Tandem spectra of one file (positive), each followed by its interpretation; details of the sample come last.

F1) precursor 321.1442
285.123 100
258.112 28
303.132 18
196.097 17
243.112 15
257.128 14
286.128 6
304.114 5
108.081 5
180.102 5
C16H21N2O5+; most likely C16H20N2O5 as [M+H]+. No structure assigned. tR 3.3 min.
Fragment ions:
  108.081 = C7H10N+
  180.102 = C10H14NO2+
  196.097 = C10H14NO3+
  243.112 = C14H15N2O2+
  257.128 = C15H17N2O2+
  258.112 = C15H16NO3+
  285.123 = C16H17N2O3+

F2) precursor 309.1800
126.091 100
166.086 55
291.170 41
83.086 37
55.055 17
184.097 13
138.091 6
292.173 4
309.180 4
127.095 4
Formula only (level 4): C16H24N2O4, [M+H]+. tR 3.3 min.
Fragment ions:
  55.055 = C4H7+
  83.086 = C6H11+
  126.091 = C7H12NO+
  138.091 = C8H12NO+
  166.086 = C9H12NO2+
  184.097 = C9H14NO3+
  291.170 = C16H23N2O3+
  309.180 = C16H25N2O4+ precursor

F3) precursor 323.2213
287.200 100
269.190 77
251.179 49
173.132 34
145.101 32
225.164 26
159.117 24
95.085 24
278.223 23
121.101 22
C19H31O4+; most likely C19H30O4 as [M+H]+. No structure assigned. tR 3.3 min.
Fragment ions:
  95.085 = C7H11+
  121.101 = C9H13+
  145.101 = C11H13+
  159.117 = C12H15+
  173.132 = C13H17+
  225.164 = C17H21+
  251.179 = C19H23+
  269.190 = C19H25O+
  278.223 = C18H30O2+•
  287.200 = C19H27O2+

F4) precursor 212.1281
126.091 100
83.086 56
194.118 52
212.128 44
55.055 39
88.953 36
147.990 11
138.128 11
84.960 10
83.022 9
C11H18NO3+; most likely C11H17NO3 as [M+H]+. No structure assigned. tR 3.3 min.
Fragment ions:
  55.055 = C4H7+
  83.086 = C6H11+
  126.091 = C7H12NO+
  138.128 = C9H16N+
  194.118 = C11H16NO2+
  212.128 = C11H18NO3+ precursor

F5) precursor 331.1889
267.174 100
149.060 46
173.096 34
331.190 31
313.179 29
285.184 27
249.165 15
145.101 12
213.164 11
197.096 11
The ion is C20H27O4+. tR 3.3 min.
Fragment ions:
  145.101 = C11H13+
  149.060 = C9H9O2+
  173.096 = C12H13O+
  197.096 = C14H13O+
  213.164 = C16H21+
  249.165 = C19H21+
  267.174 = C19H23O+
  285.184 = C19H25O2+
  313.179 = C20H25O3+
  331.190 = C20H27O4+ precursor
Structure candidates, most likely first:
  C=C1C(=O)C23CCC4C5(C)CCCC4(OC5=O)C2(C)CCC1(O)C3 as [M+H]+, p=0.06
  Geopyxin D, C=C1C(=O)C23CC1CC(O)C2C1(C)CCCC(C)(C(=O)O)C1CC3O as [M+H-H2O]+, p=0.04
  other, p=0.90

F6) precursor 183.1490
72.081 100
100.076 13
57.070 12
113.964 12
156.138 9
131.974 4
The ion is C10H19N2O+. tR 3.3 min.
Fragment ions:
  57.070 = C4H9+
  72.081 = C4H10N+
  100.076 = C5H10NO+
  156.138 = C9H18NO+

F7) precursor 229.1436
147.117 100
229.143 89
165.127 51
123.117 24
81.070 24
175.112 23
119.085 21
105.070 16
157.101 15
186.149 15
Tentative: FA 12:2;O2 (C12H20O4, [M+H]+). The places of the oxygens and of any double bond are not determined. tR 3.4 min.
Fragment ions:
  81.070 = C6H9+
  105.070 = C8H9+
  119.085 = C9H11+
  123.117 = C9H15+
  147.117 = C11H15+
  157.101 = C12H13+
  165.127 = C11H17O+
  175.112 = C12H15O+
  229.143 = C12H21O4+ precursor

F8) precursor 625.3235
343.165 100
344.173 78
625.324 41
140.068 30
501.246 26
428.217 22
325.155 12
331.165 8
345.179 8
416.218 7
Unknown. tR 3.4 min.

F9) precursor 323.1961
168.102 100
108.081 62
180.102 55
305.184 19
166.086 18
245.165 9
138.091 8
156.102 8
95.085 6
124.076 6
Tentative composition C17H27N2O4+. tR 3.4 min.
Fragment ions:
  95.085 = C7H11+
  108.081 = C7H10N+
  124.076 = C7H10NO+
  138.091 = C8H12NO+
  156.102 = C8H14NO2+
  166.086 = C9H12NO2+
  168.102 = C9H14NO2+
  180.102 = C10H14NO2+
  245.165 = C15H21N2O+

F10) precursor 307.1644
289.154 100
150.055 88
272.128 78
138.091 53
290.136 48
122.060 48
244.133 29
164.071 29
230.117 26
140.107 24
The ion is C16H23N2O4+. tR 3.5 min.
Fragment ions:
  122.060 = C7H8NO+
  138.091 = C8H12NO+
  140.107 = C8H14NO+
  150.055 = C8H8NO2+
  164.071 = C9H10NO2+
  230.117 = C14H16NO2+
  244.133 = C15H18NO2+
  272.128 = C16H18NO3+
  289.154 = C16H21N2O3+

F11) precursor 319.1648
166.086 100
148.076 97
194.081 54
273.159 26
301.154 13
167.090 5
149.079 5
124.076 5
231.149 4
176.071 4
The ion is C17H23N2O4+. tR 3.5 min.
Fragment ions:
  124.076 = C7H10NO+
  148.076 = C9H10NO+
  166.086 = C9H12NO2+
  194.081 = C10H12NO3+
  231.149 = C14H19N2O+
  273.159 = C16H21N2O2+
  301.154 = C17H21N2O3+

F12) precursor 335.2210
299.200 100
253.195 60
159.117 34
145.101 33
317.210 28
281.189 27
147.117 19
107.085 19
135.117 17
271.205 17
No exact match. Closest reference: 12-Ketolithocholic acid, CC(CCC(=O)O)C1CCC2C3CCC4CC(O)CCC4(C)C3CC(=O)C12C ([M+H]+ 391.2843), shifted by -56.0626 (-C4H8). Formula C20H30O4, [M+H]+. Treat the relationship as a lead only. tR 3.5 min.
Fragment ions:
  107.085 = C8H11+
  135.117 = C10H15+
  145.101 = C11H13+
  147.117 = C11H15+
  159.117 = C12H15+
  253.195 = C19H25+
  271.205 = C19H27O+
  281.189 = C20H25O+
  299.200 = C20H27O2+
  317.210 = C20H29O3+

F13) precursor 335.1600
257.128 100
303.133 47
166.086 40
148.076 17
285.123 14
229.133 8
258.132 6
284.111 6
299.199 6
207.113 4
C17H23N2O5+; most likely C17H22N2O5 as [M+H]+. No structure assigned. tR 3.6 min.
Fragment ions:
  148.076 = C9H10NO+
  166.086 = C9H12NO2+
  207.113 = C11H15N2O2+
  229.133 = C14H17N2O+
  257.128 = C15H17N2O2+
  285.123 = C16H17N2O3+
  303.133 = C16H19N2O4+

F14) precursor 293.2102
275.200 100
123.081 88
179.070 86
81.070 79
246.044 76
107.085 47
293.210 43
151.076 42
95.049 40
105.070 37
The ion is C18H29O3+. tR 3.6 min.
Fragment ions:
  81.070 = C6H9+
  95.049 = C6H7O+
  105.070 = C8H9+
  107.085 = C8H11+
  123.081 = C8H11O+
  151.076 = C9H11O2+
  179.070 = C10H11O3+
  275.200 = C18H27O2+
  293.210 = C18H29O3+ precursor

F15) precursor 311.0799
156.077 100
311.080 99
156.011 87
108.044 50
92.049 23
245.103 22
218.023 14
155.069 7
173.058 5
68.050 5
Sulfadimethoxine, C12H14N4O4S, [M+H]+, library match (level 2). SMILES c1cc(S(=O)(=O)Nc2cc(OC)nc(OC)n2)ccc1N Alternative with the same formula: Sulfadoxine (COc1ncnc(NS(=O)(=O)c2ccc(N)cc2)c1OC). tR 3.6 min.
Fragment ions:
  68.050 = C4H6N+
  92.049 = C6H6N+
  108.044 = C6H6NO+
  156.011 = C6H6NO2S+
  156.077 = C6H10N3O2+
  218.023 = C6H8N3O4S+
  245.103 = C12H13N4O2+
  311.080 = C12H15N4O4S+ precursor

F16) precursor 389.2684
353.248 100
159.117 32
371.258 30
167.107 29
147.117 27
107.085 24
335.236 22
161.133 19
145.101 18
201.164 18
The ion is C24H37O4+. Likely class: Steroids and steroid derivatives. tR 3.6 min.
Fragment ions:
  107.085 = C8H11+
  145.101 = C11H13+
  147.117 = C11H15+
  159.117 = C12H15+
  161.133 = C12H17+
  167.107 = C10H15O2+
  201.164 = C15H21+
  335.236 = C24H31O+
  353.248 = C24H33O2+
  371.258 = C24H35O3+

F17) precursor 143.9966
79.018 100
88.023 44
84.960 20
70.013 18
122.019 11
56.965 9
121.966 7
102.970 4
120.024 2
Not annotated. tR 3.7 min.

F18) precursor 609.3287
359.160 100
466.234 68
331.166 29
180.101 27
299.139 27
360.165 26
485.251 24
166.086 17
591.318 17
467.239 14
C33H45N4O7+; most likely C33H44N4O7 as [M+H]+. No structure assigned. Likely class: Tetrapyrroles and derivatives. tR 3.7 min.
Fragment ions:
  166.086 = C9H12NO2+
  180.101 = C10H14NO2+
  299.139 = C17H19N2O3+
  331.166 = C18H23N2O4+
  359.160 = C19H23N2O5+
  466.234 = C26H32N3O5+
  485.251 = C26H35N3O6+•
  591.318 = C33H43N4O6+

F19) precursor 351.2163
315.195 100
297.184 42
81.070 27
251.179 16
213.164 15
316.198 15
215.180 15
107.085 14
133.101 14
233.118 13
The ion is C20H31O5+. tR 3.7 min.
Fragment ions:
  81.070 = C6H9+
  107.085 = C8H11+
  133.101 = C10H13+
  213.164 = C16H21+
  215.180 = C16H23+
  233.118 = C14H17O3+
  251.179 = C19H23+
  297.184 = C20H25O2+
  315.195 = C20H27O3+

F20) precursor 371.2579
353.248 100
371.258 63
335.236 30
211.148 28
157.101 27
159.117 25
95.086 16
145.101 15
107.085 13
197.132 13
The ion is C24H35O3+. tR 3.7 min.
Fragment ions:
  95.086 = C7H11+
  107.085 = C8H11+
  145.101 = C11H13+
  157.101 = C12H13+
  159.117 = C12H15+
  197.132 = C15H17+
  211.148 = C16H19+
  335.236 = C24H31O+
  353.248 = C24H33O2+
  371.258 = C24H35O3+ precursor

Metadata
Sample origin: Mus musculus
MS platform: Q Exactive
Preparation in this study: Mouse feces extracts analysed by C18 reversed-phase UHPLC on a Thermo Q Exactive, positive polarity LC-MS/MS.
Sample metadata: genotype: wild type; material: feces; medium: low-fat diet
Study: SEED - Fpr1
Repository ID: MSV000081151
